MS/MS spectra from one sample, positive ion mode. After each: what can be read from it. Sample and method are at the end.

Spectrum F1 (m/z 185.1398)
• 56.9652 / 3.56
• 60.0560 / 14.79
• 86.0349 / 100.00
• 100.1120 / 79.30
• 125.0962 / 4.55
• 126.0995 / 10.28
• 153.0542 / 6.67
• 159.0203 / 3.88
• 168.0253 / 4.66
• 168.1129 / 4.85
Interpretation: Ion C8H17N4O+, likely [M+H]+ of C8H16N4O; structure open. Retention 1.6 min.
Peaks: m/z 168.1129 C8H14N3O+ (loss of NH3) | m/z 100.1120 C6H14N+ (loss of C2H3N3O)

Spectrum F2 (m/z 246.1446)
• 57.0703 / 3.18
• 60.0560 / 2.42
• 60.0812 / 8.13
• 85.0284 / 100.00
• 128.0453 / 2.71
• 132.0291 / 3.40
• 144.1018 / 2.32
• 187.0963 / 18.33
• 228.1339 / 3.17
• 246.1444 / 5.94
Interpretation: Ion formula probably C10H20N3O4+. Retention 1.6 min.
Peaks: m/z 246.1444 precursor | m/z 187.0963 C9H15O4+ (loss of CH5N3) | m/z 85.0284 C4H5O2+ | m/z 60.0812 C3H10N+

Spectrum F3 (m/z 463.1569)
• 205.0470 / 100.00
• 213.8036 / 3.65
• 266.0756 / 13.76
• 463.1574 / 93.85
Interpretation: The ion is C21H28NaO10+. Retention 1.7 min.
Peaks: m/z 463.1574 precursor | m/z 266.0756 C11H15NaO6+• | m/z 205.0470 C9H10NaO4+

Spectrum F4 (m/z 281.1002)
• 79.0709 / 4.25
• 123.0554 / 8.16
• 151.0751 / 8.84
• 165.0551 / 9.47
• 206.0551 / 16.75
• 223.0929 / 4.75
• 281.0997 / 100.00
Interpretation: No confident match or formula. Retention 1.7 min.

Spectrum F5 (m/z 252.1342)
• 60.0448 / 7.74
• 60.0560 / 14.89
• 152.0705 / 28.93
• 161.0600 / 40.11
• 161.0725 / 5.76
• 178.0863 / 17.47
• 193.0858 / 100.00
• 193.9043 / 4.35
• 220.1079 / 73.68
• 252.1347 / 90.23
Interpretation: Ion C12H18N3O3+, likely [M+H]+ of C12H17N3O3; structure open. Retention 1.8 min.
Peaks: m/z 252.1347 precursor | m/z 220.1079 C11H14N3O2+ (loss of CH4O) | m/z 193.0858 C11H13O3+ (loss of CH5N3) | m/z 178.0863 C10H12NO2+ (loss of C2H6N2O) | m/z 161.0600 C10H9O2+ (loss of C2H9N3O) | m/z 152.0705 C8H10NO2+ | m/z 60.0448 C2H6NO+

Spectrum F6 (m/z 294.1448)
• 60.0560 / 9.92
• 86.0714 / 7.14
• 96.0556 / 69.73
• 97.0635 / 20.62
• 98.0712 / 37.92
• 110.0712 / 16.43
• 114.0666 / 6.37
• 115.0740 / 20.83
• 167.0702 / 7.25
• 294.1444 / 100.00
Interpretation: Ion formula probably C14H20N3O4+. Retention 1.9 min.
Peaks: m/z 294.1444 precursor | m/z 167.0702 C9H11O3+ | m/z 114.0666 C4H8N3O+ | m/z 110.0712 C5H8N3+ | m/z 98.0712 C4H8N3+ | m/z 96.0556 C4H6N3+ | m/z 86.0714 C3H8N3+

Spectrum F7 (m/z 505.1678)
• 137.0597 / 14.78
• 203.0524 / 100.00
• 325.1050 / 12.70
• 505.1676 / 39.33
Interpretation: Level 2: Hovetrichoside A | C23H30O11 | [M+Na]+ | COc1cc(C(CO)C(OC2OC(CO)C(O)C(O)C2O)c2ccc(O)c(OC)c2)ccc1O Stereochemistry is not determined. Retention 1.9 min.
Peaks: m/z 505.1676 precursor | m/z 325.1050 C17H18NaO5+ | m/z 203.0524 C6H12NaO6+ | m/z 137.0597 C8H9O2+

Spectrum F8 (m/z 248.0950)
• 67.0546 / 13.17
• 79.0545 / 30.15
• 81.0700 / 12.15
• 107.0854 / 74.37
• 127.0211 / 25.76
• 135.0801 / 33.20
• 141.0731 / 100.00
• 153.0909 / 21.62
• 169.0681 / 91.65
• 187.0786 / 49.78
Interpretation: The ion is C10H18NO4S+. Retention 1.9 min.
Peaks: m/z 187.0786 C9H15O2S+ (loss of CH3NO2) | m/z 169.0681 C9H13OS+ (loss of CH5NO3) | m/z 153.0909 C9H13O2+ (loss of CH5NO2S) | m/z 141.0731 C8H13S+ | m/z 135.0801 C9H11O+ | m/z 127.0211 C6H7OS+ | m/z 107.0854 C8H11+ | m/z 81.0700 C6H9+ | m/z 79.0545 C6H7+ | m/z 67.0546 C5H7+

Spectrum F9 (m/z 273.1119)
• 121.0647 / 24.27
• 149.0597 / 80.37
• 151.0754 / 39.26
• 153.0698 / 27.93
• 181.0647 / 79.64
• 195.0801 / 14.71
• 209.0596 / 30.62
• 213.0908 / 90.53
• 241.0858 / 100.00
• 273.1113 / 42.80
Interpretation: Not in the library, but it fragments like Rhapontigenin (COc1ccc(C=Cc2cc(O)cc(O)c2)cc1O) offset by +14.0157 = +CH2. 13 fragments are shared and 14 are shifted. Formula C16H16O4, [M+H]+. Reads as one more CH2 (methylated form or homolog). The link is tentative. Retention 2.0 min.
Peaks: m/z 273.1113 precursor | m/z 241.0858 C15H13O3+ (loss of CH4O) | m/z 213.0908 C14H13O2+ (loss of C2H4O2) | m/z 209.0596 C14H9O2+ (loss of C2H8O2) | m/z 195.0801 C14H11O+ (loss of C2H6O3) | m/z 181.0647 C13H9O+ (loss of C3H8O3) | m/z 153.0698 C12H9+ | m/z 151.0754 C9H11O2+ | m/z 149.0597 C9H9O2+ | m/z 121.0647 C8H9O+

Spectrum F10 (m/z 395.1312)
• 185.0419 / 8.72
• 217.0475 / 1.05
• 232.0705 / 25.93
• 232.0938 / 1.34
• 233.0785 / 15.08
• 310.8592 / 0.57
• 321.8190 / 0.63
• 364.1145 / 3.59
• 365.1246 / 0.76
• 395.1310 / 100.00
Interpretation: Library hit: Syringin; C17H24O9; [M+Na]+; COc1cc(C=CCO)cc(OC)c1OC1OC(CO)C(O)C(O)C1O. No standard was run, so an isomer is possible. Retention 2.0 min.
Peaks: m/z 395.1310 precursor | m/z 233.0785 C11H14NaO4+ | m/z 232.0705 C11H13NaO4+• | m/z 217.0475 C10H10NaO4+ | m/z 185.0419 C6H10NaO5+

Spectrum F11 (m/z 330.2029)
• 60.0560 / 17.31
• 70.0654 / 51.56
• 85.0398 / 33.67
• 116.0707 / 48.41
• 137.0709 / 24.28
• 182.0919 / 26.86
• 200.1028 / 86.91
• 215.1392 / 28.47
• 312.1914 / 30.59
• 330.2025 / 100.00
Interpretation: The ion is C15H28N3O5+. Retention 2.0 min.
Peaks: m/z 330.2025 precursor | m/z 312.1914 C15H26N3O4+ (loss of H2O) | m/z 215.1392 C10H19N2O3+ | m/z 200.1028 C8H14N3O3+ | m/z 182.0919 C8H12N3O2+ | m/z 137.0709 C7H9N2O+ | m/z 116.0707 C5H10NO2+ | m/z 85.0398 C3H5N2O+ | m/z 70.0654 C4H8N+

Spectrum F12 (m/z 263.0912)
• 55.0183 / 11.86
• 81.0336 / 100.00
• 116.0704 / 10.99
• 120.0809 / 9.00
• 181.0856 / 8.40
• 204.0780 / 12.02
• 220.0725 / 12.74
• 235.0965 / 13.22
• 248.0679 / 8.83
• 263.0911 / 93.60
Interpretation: The ion is C14H15O5+. Retention 2.1 min.
Peaks: m/z 263.0911 precursor | m/z 235.0965 C13H15O4+ (loss of CO) | m/z 220.0725 C12H12O4+• | m/z 204.0780 C12H12O3+• | m/z 181.0856 C10H13O3+ (loss of C4H2O2) | m/z 81.0336 C5H5O+ | m/z 55.0183 C3H3O+

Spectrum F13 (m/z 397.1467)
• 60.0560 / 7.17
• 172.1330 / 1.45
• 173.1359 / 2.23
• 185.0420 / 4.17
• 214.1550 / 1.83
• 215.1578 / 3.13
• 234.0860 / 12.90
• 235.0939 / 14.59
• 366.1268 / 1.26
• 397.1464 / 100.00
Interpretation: Ion C17H26NaO9+, likely [M+Na]+ of C17H26O9; structure open. Retention 2.1 min.
Possible structures for C17H26O9 [M+Na]+ (probability): Dihydrosyringin, COc1cc(CCCO)cc(OC)c1OC1OC(CO)C(O)C(O)C1O 0.10 | something else 0.90
Peaks: m/z 397.1464 precursor | m/z 235.0939 C11H16NaO4+ | m/z 234.0860 C11H15NaO4+• | m/z 185.0420 C6H10NaO5+

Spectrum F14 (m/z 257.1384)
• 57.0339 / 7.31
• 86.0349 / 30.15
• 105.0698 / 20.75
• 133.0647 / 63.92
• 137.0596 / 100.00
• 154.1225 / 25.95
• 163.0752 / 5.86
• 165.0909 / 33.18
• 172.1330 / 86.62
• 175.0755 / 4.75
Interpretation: Ion C13H21O5+, likely [M+H]+ of C13H20O5; structure open. Retention 2.2 min.
Possible structures for C13H20O5 [M+H]+ (probability): 2-[4-(3-Hydroxypropyl)-2-methoxyphenoxy]-1,3-propanediol, COc1cc(CCCO)ccc1OC(CO)CO 0.49 | something else 0.51
Peaks: m/z 175.0755 C11H11O2+ (loss of C2H10O3) | m/z 165.0909 C10H13O2+ (loss of C3H8O3) | m/z 163.0752 C10H11O2+ (loss of C3H10O3) | m/z 137.0596 C8H9O2+ | m/z 133.0647 C9H9O+ | m/z 105.0698 C8H9+ | m/z 57.0339 C3H5O+

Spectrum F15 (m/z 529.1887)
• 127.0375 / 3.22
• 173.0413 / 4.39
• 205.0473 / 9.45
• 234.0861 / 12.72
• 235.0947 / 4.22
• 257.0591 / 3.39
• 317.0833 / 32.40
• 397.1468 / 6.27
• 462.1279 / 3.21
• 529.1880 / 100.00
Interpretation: Ion C22H34NaO13+, likely [M+Na]+ of C22H34O13; structure open. Retention 2.2 min.
Peaks: m/z 529.1880 precursor | m/z 397.1468 C17H26NaO9+ | m/z 317.0833 C11H18NaO9+ | m/z 235.0947 C11H16NaO4+ | m/z 234.0861 C11H15NaO4+• | m/z 205.0473 C9H10NaO4+ | m/z 173.0413 C5H10NaO5+

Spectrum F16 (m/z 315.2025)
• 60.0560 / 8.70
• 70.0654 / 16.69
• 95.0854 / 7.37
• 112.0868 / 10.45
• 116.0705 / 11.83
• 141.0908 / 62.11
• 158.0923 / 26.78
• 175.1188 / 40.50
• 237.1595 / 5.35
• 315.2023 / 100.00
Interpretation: Level 3: related to the [M+H]+ ion of a known compound, CCCC=CC(=O)NC(CCCNC(=N)N)C(=O)O, with +C2H4O (+44.0262 Da). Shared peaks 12, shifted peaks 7. Formula C14H26N4O4, [M+H]+. Treat the relationship as a lead only. Retention 2.3 min.
Peaks: m/z 315.2023 precursor | m/z 237.1595 C13H21N2O2+ (loss of CH6N2O2) | m/z 175.1188 C6H15N4O2+ | m/z 158.0923 C6H12N3O2+ | m/z 141.0908 C8H13O2+ | m/z 116.0705 C5H10NO2+ | m/z 112.0868 C5H10N3+ | m/z 70.0654 C4H8N+

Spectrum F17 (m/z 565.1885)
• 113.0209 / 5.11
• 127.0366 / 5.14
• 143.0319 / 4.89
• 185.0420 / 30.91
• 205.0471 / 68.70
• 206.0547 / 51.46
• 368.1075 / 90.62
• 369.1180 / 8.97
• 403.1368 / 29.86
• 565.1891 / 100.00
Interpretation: Ion C25H34NaO13+, likely [M+Na]+ of C25H34O13; structure open. Retention 2.4 min.
Possible structures for C25H34O13 [M+Na]+ (probability): COc1cc(C(O)C(CO)Oc2c(O)cc(CCCO)cc2OC2OC(CO)C(O)C(O)C2O)ccc1O 0.13 | something else 0.87
Peaks: m/z 565.1891 precursor | m/z 403.1368 C19H24NaO8+ | m/z 369.1180 C17H21O9+ | m/z 368.1075 C15H21NaO9+• | m/z 206.0547 C9H11NaO4+• | m/z 205.0471 C9H10NaO4+ | m/z 185.0420 C6H10NaO5+ | m/z 143.0319 C4H8NaO4+ | m/z 127.0366 C4H8NaO3+ | m/z 113.0209 C3H6NaO3+

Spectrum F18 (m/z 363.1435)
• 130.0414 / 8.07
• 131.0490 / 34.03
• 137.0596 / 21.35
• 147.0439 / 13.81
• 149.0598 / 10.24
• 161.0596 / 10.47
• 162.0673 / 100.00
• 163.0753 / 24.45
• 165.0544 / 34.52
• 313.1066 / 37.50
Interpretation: The ion is C19H23O7+. Retention 2.4 min.
Peaks: m/z 313.1066 C18H17O5+ (loss of CH6O2) | m/z 165.0544 C9H9O3+ | m/z 163.0753 C10H11O2+ | m/z 162.0673 C10H10O2+• | m/z 161.0596 C10H9O2+ | m/z 149.0598 C9H9O2+ | m/z 147.0439 C9H7O2+ | m/z 137.0596 C8H9O2+ | m/z 131.0490 C9H7O+

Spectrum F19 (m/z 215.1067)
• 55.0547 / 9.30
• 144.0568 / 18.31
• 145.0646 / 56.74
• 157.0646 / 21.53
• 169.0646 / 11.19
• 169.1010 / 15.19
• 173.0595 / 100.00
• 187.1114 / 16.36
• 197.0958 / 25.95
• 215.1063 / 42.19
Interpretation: The ion is C14H15O2+. Retention 2.6 min.
Peaks: m/z 215.1063 precursor | m/z 197.0958 C14H13O+ (loss of H2O) | m/z 187.1114 C13H15O+ (loss of CO) | m/z 173.0595 C11H9O2+ (loss of C3H6) | m/z 169.1010 C13H13+ (loss of CH2O2) | m/z 169.0646 C12H9O+ (loss of C2H6O) | m/z 157.0646 C11H9O+ (loss of C3H6O) | m/z 145.0646 C10H9O+ (loss of C4H6O) | m/z 144.0568 C10H8O+• | m/z 55.0547 C4H7+

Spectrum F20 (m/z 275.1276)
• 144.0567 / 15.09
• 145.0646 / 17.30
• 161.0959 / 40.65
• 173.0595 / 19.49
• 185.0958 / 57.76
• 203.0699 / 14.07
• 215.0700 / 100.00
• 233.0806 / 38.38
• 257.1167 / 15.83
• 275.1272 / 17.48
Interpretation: The ion is C16H19O4+. Retention 2.6 min.
Peaks: m/z 275.1272 precursor | m/z 257.1167 C16H17O3+ (loss of H2O) | m/z 233.0806 C13H13O4+ (loss of C3H6) | m/z 215.0700 C13H11O3+ (loss of C3H8O) | m/z 203.0699 C12H11O3+ (loss of C4H8O) | m/z 185.0958 C13H13O+ (loss of C3H6O3) | m/z 173.0595 C11H9O2+ | m/z 161.0959 C11H13O+ | m/z 145.0646 C10H9O+ | m/z 144.0567 C10H8O+•

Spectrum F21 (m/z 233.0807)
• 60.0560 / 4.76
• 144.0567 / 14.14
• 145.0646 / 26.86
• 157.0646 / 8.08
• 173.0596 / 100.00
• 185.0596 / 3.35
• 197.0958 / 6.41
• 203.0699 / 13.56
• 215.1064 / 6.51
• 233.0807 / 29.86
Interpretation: The ion is C13H13O4+. Retention 2.6 min.
Peaks: m/z 233.0807 precursor | m/z 203.0699 C12H11O3+ (loss of CH2O) | m/z 173.0596 C11H9O2+ (loss of C2H4O2) | m/z 157.0646 C11H9O+ (loss of C2H4O3) | m/z 145.0646 C10H9O+ (loss of C3H4O3) | m/z 144.0567 C10H8O+•

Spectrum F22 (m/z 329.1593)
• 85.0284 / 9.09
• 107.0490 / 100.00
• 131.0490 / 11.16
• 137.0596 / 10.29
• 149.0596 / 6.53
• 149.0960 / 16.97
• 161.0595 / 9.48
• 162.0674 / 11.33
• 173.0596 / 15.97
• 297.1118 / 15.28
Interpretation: Ion C16H25O7+, likely [M+H]+ of C16H24O7; structure open. Retention 2.6 min.
Possible structures for C16H24O7 [M+H]+ (probability): Rhododendrin, CC(CCc1ccc(O)cc1)OC1OC(CO)C(O)C(O)C1O 0.37 | CC(O)CCc1ccc(OC2OC(CO)C(O)C(O)C2O)cc1 0.10 | CC(CCc1ccc(O)cc1)OC1C(O)OC(CO)C(O)C1O 0.03 | something else 0.50
Peaks: m/z 173.0596 C11H9O2+ | m/z 162.0674 C10H10O2+• | m/z 161.0595 C10H9O2+ | m/z 149.0960 C10H13O+ | m/z 149.0596 C9H9O2+ | m/z 137.0596 C8H9O2+ | m/z 131.0490 C9H7O+ | m/z 107.0490 C7H7O+ | m/z 85.0284 C4H5O2+

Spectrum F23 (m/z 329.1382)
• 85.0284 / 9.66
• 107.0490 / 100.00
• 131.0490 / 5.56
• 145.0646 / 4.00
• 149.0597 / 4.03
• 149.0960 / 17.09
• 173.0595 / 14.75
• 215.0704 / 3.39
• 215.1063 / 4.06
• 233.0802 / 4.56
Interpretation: The ion is C19H21O5+. Retention 2.6 min.
Peaks: m/z 233.0802 C13H13O4+ (loss of C6H8O) | m/z 215.1063 C14H15O2+ | m/z 173.0595 C11H9O2+ | m/z 149.0960 C10H13O+ | m/z 149.0597 C9H9O2+ | m/z 145.0646 C10H9O+ | m/z 131.0490 C9H7O+ | m/z 107.0490 C7H7O+ | m/z 85.0284 C4H5O2+

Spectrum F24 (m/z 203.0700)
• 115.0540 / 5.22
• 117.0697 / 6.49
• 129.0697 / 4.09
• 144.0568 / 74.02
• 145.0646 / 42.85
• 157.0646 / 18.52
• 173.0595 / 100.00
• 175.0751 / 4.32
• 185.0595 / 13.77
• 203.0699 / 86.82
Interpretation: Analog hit: 3-Phenoxyphenol | Oc1cccc(Oc2ccccc2)c1 | [M+H]+ | delta +15.9949 | +O. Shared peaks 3, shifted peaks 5. Ion C12H11O3+, neutral C12H10O3. Likely change: an extra oxygen (hydroxylated or oxidized form). The formula is firmer than the structure. Retention 2.6 min.
Peaks: m/z 203.0699 precursor | m/z 185.0595 C12H9O2+ (loss of H2O) | m/z 175.0751 C11H11O2+ (loss of CO) | m/z 173.0595 C11H9O2+ (loss of CH2O) | m/z 157.0646 C11H9O+ (loss of CH2O2) | m/z 145.0646 C10H9O+ (loss of C2H2O2) | m/z 144.0568 C10H8O+• | m/z 129.0697 C10H9+ (loss of C2H2O3) | m/z 115.0540 C9H7+ (loss of C3H4O3)

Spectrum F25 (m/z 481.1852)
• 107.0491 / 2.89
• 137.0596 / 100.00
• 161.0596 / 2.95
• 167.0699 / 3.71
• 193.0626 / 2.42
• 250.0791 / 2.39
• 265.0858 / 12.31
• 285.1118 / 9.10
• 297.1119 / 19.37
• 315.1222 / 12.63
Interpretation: Ion formula probably C27H29O8+. Retention 2.7 min.
Peaks: m/z 315.1222 C18H19O5+ | m/z 297.1119 C18H17O4+ | m/z 285.1118 C17H17O4+ | m/z 265.0858 C17H13O3+ | m/z 137.0596 C8H9O2+

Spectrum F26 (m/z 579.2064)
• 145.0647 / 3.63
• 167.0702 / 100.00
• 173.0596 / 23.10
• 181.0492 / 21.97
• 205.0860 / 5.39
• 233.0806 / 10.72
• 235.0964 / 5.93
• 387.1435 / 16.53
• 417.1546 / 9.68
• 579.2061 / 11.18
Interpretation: The ion is C28H35O13+. Retention 2.8 min.
Peaks: m/z 579.2061 precursor | m/z 417.1546 C22H25O8+ | m/z 387.1435 C21H23O7+ | m/z 235.0964 C13H15O4+ | m/z 233.0806 C13H13O4+ | m/z 205.0860 C12H13O3+ | m/z 181.0492 C9H9O4+ | m/z 173.0596 C11H9O2+ | m/z 167.0702 C9H11O3+

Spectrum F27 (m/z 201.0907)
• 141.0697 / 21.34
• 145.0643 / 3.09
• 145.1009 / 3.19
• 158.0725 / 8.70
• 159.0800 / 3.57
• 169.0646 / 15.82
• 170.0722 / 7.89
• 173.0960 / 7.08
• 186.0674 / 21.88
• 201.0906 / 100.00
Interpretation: The ion is C13H13O2+. Possibly formed in the source. Retention 2.8 min.
Peaks: m/z 201.0906 precursor | m/z 186.0674 C12H10O2+• | m/z 173.0960 C12H13O+ (loss of CO) | m/z 170.0722 C12H10O+• | m/z 169.0646 C12H9O+ (loss of CH4O) | m/z 159.0800 C11H11O+ (loss of C2H2O) | m/z 158.0725 C11H10O+• | m/z 145.1009 C11H13+ (loss of C2O2) | m/z 145.0643 C10H9O+ (loss of C3H4O) | m/z 141.0697 C11H9+ (loss of C2H4O2)

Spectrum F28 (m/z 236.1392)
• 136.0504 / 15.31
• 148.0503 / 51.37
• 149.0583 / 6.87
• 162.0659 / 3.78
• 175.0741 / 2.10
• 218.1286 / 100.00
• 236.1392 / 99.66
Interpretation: The ion is C12H18N3O2+. Retention 2.9 min.
Peaks: m/z 236.1392 precursor | m/z 218.1286 C12H16N3O+ (loss of H2O) | m/z 148.0503 C7H6N3O+ (loss of C5H12O) | m/z 136.0504 C6H6N3O+

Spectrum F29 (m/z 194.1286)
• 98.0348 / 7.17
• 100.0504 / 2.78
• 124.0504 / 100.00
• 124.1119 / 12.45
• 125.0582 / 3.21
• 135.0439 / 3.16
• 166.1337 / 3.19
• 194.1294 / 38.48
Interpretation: The ion is C10H16N3O+. Retention 3.0 min.
Peaks: m/z 194.1294 precursor | m/z 124.1119 C8H14N+ (loss of C2H2N2O) | m/z 124.0504 C5H6N3O+ (loss of C5H10) | m/z 98.0348 C3H4N3O+ (loss of C7H12)

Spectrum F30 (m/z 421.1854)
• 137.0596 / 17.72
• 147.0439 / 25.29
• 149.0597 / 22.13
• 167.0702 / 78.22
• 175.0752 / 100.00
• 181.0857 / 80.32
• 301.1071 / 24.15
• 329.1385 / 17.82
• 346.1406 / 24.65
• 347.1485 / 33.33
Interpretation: Ion C22H29O8+, likely [M+H]+ of C22H28O8; structure open. Retention 3.0 min.
Peaks: m/z 347.1485 C19H23O6+ (loss of C3H6O2) | m/z 346.1406 C19H22O6+• | m/z 329.1385 C19H21O5+ (loss of C3H8O3) | m/z 301.1071 C17H17O5+ | m/z 181.0857 C10H13O3+ | m/z 175.0752 C11H11O2+ | m/z 167.0702 C9H11O3+ | m/z 149.0597 C9H9O2+ | m/z 147.0439 C9H7O2+ | m/z 137.0596 C8H9O2+

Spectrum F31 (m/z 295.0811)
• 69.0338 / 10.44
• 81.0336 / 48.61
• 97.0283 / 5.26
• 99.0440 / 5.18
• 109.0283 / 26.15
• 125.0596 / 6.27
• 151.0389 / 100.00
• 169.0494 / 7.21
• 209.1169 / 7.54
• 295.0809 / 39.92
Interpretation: The ion is C14H15O7+. Retention 3.0 min.
Peaks: m/z 295.0809 precursor | m/z 169.0494 C8H9O4+ | m/z 151.0389 C8H7O3+ | m/z 125.0596 C7H9O2+ | m/z 109.0283 C6H5O2+ | m/z 99.0440 C5H7O2+ | m/z 97.0283 C5H5O2+ | m/z 81.0336 C5H5O+ | m/z 69.0338 C4H5O+

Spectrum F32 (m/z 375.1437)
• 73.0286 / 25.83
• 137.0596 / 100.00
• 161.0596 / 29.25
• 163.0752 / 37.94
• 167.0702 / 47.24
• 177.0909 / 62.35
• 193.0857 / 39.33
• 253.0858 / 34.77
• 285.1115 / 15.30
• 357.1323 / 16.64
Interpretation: The ion is C20H23O7+. Retention 3.1 min.
Peaks: m/z 357.1323 C20H21O6+ (loss of H2O) | m/z 285.1115 C17H17O4+ (loss of C3H6O3) | m/z 253.0858 C16H13O3+ | m/z 193.0857 C11H13O3+ | m/z 177.0909 C11H13O2+ | m/z 167.0702 C9H11O3+ | m/z 163.0752 C10H11O2+ | m/z 161.0596 C10H9O2+ | m/z 137.0596 C8H9O2+ | m/z 73.0286 C3H5O2+

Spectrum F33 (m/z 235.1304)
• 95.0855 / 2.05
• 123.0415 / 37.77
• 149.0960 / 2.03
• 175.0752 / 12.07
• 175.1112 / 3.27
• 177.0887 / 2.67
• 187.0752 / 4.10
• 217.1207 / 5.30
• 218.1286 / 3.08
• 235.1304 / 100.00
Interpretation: The ion is C12H20NaO3+. Another ion of the same compound would help confirm this. Retention 3.2 min.
Peaks: m/z 235.1304 precursor | m/z 217.1207 C12H18NaO2+ (loss of H2O) | m/z 177.0887 C9H14NaO2+ (loss of C3H6O) | m/z 175.1112 C12H15O+ (loss of H5NaO2) | m/z 149.0960 C10H13O+ (loss of C2H7NaO2) | m/z 123.0415 C5H8NaO2+ | m/z 95.0855 C7H11+

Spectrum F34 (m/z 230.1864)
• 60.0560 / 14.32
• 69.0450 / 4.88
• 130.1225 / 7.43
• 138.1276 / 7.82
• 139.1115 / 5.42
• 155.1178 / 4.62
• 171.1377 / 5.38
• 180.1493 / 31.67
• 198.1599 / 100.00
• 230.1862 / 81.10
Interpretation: Ion C11H24N3O2+, likely [M+H]+ of C11H23N3O2; structure open. Retention 3.2 min.
Peaks: m/z 230.1862 precursor | m/z 198.1599 C10H20N3O+ (loss of CH4O) | m/z 180.1493 C10H18N3+ (loss of CH6O2) | m/z 171.1377 C10H19O2+ (loss of CH5N3) | m/z 155.1178 C8H15N2O+ (loss of C3H9NO) | m/z 139.1115 C9H15O+ (loss of C2H9N3O) | m/z 138.1276 C9H16N+ (loss of C2H8N2O2) | m/z 130.1225 C7H16NO+ | m/z 69.0450 C3H5N2+

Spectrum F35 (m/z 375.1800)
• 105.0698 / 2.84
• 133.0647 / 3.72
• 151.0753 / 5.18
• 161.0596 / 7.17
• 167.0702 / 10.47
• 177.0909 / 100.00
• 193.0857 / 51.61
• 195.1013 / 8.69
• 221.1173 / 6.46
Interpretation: The ion is C21H27O6+. Retention 3.2 min.
Peaks: m/z 221.1173 C13H17O3+ | m/z 195.1013 C11H15O3+ | m/z 193.0857 C11H13O3+ | m/z 177.0909 C11H13O2+ | m/z 167.0702 C9H11O3+ | m/z 161.0596 C10H9O2+ | m/z 151.0753 C9H11O2+

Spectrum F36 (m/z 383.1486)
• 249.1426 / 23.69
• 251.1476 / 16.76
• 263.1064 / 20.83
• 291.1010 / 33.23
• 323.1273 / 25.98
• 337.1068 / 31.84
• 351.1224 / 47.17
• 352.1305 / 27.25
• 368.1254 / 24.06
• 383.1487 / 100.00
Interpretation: The ion is C22H23O6+. Retention 3.2 min.
Peaks: m/z 383.1487 precursor | m/z 368.1254 C21H20O6+• | m/z 352.1305 C21H20O5+• | m/z 351.1224 C21H19O5+ (loss of CH4O) | m/z 337.1068 C20H17O5+ (loss of C2H6O) | m/z 323.1273 C20H19O4+ (loss of C2H4O2) | m/z 291.1010 C19H15O3+ (loss of C3H8O3) | m/z 263.1064 C18H15O2+

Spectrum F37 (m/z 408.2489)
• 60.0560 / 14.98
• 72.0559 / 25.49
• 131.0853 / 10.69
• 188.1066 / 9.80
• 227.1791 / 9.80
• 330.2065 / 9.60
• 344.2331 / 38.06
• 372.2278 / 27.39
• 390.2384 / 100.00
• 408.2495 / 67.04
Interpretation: Ion C21H34N3O5+, likely [M+H]+ of C21H33N3O5; structure open. Retention 3.3 min.
Peaks: m/z 408.2495 precursor | m/z 390.2384 C21H32N3O4+ (loss of H2O) | m/z 372.2278 C21H30N3O3+ (loss of 2 H2O) | m/z 344.2331 C20H30N3O2+ (loss of CH2O2 + H2O) | m/z 330.2065 C20H28NO3+ (loss of CH6N2O2) | m/z 227.1791 C17H23+ | m/z 188.1066 C12H14NO+ | m/z 131.0853 C10H11+

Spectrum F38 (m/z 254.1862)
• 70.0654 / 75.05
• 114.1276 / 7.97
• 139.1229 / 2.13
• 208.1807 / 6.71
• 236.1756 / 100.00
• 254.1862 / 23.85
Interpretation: Ion C13H24N3O2+, likely [M+H]+ of C13H23N3O2; structure open. Retention 3.3 min.
Peaks: m/z 254.1862 precursor | m/z 236.1756 C13H22N3O+ (loss of H2O) | m/z 208.1807 C12H22N3+ (loss of CH2O2) | m/z 114.1276 C7H16N+ | m/z 70.0654 C4H8N+

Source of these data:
Source given for the study: environmental samples
Mass spectrometer: Q Exactive
Run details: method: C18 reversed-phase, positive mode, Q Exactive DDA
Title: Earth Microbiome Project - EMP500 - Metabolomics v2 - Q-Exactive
